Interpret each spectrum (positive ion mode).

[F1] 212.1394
Main peaks, >20%: 212.1410 [precursor] 171.0664 166.1342 [C9H16N3+ loss of CH2O2] 125.0712 [C6H9N2O+ loss of C4H9NO] 98.0714 [C4H8N3+] 86.0966 [C5H12N+] 81.0448 [C4H5N2+] 70.0654 [C4H8N+] 69.0700 [C5H9+] 54.0343 [C3H4N+]
Annotation: Likely formula C10H17N3O2 ([M+H]+, ion C10H18N3O2+). Likely class: Carboxylic acids and derivatives. Retention 5.4 min.

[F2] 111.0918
Other peaks, <20%: 97.0097 96.0682 94.0654 [C6H8N+ loss of NH3] 88.0043 83.0604 [C4H7N2+ loss of C2H4] 70.0400 69.0448 [C3H5N2+ loss of C3H6] 68.0497 [C4H6N+ loss of C2H5N]
Main peaks, >20%: 111.0918 [precursor] 70.0653 [C4H8N+ loss of C2H3N]
Annotation: The ion is C6H11N2+. Retention 5.6 min.

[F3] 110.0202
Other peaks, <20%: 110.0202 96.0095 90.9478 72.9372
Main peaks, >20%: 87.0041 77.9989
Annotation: Unassigned. Retention 5.8 min.

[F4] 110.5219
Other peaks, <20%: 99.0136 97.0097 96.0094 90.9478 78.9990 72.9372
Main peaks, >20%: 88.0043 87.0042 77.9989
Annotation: No annotation. Retention 5.8 min.

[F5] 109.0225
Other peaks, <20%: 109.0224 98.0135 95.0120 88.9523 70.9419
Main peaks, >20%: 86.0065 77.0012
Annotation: Unassigned. Retention 5.9 min.

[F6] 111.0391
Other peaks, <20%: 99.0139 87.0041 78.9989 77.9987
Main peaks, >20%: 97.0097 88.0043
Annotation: Unknown. Retention 5.9 min.

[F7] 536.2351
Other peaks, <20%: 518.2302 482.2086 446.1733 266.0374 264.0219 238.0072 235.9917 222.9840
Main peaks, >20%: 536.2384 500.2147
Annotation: Unknown. Retention 5.9 min.

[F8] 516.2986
Main peaks, >20%: 514.1702 498.1766 462.2678 [C26H40NO4S+ loss of 3 H2O] 337.2524 [C24H33O+] 253.1954 159.1170 [C12H15+] 157.1011 [C12H13+] 145.1015 [C11H13+] 126.0220 [C2H8NO3S+] 105.0699 [C8H9+]
Annotation: Formula C26H45NO7S, ion [M+H]+. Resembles Taurocholic acid (CC(CCC(=O)NCCS(=O)(=O)O)C1CCC2C3C(O)CC4CC(O)CCC4(C)C3CC(O)C12C) but not peak for peak; possibly an isomer. Belongs to Lipids and lipid-like molecules > Steroids and steroid derivatives. Retention 6.0 min.

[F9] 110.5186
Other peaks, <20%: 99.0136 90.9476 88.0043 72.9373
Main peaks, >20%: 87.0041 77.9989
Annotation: Unknown. Retention 6.0 min.

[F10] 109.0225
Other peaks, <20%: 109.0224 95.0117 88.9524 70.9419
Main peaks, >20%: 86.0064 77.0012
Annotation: Not annotated. Retention 6.1 min.

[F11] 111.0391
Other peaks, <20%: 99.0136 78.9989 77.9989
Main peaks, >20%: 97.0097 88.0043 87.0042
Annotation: Unknown. Retention 6.1 min.

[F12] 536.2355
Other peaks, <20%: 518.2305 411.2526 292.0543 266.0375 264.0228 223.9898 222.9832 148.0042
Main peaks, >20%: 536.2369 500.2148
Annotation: Unknown. Retention 6.1 min.

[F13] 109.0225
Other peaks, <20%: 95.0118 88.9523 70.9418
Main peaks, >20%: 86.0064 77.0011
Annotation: No annotation. Retention 6.2 min.

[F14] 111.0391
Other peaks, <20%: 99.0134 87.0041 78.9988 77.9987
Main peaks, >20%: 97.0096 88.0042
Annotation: Unknown. Retention 6.3 min.

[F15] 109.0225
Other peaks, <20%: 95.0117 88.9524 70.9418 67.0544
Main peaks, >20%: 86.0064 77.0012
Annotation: No annotation. Retention 6.4 min.

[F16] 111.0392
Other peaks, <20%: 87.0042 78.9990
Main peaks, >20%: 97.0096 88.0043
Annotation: No confident match or formula. Retention 6.4 min.

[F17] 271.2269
Main peaks, >20%: 271.2251 [precursor] 217.1951 [C16H25+ loss of 3 H2O] 109.1013 [C8H13+] 95.0856 [C7H11+] 83.0858 [C6H11+] 81.0700 [C6H9+] 69.0700 [C5H9+] 67.0545 [C5H7+] 57.0702 [C4H9+] 55.0546 [C4H7+]
Annotation: The ion is C16H31O3+. Retention 6.6 min.

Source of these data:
Species: Mus musculus
Mass spectrometer: Q Exactive
Study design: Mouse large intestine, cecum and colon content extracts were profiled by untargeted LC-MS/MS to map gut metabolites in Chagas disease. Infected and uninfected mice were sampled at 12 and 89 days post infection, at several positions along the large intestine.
This injection: method: reverse phase C8, positive ESI, Q Exactive Plus, ddMS2; material: colon contents; time: 12 days post infection; treatment: uninfected control
Project: Mice GIMap Large-Intestine Positive
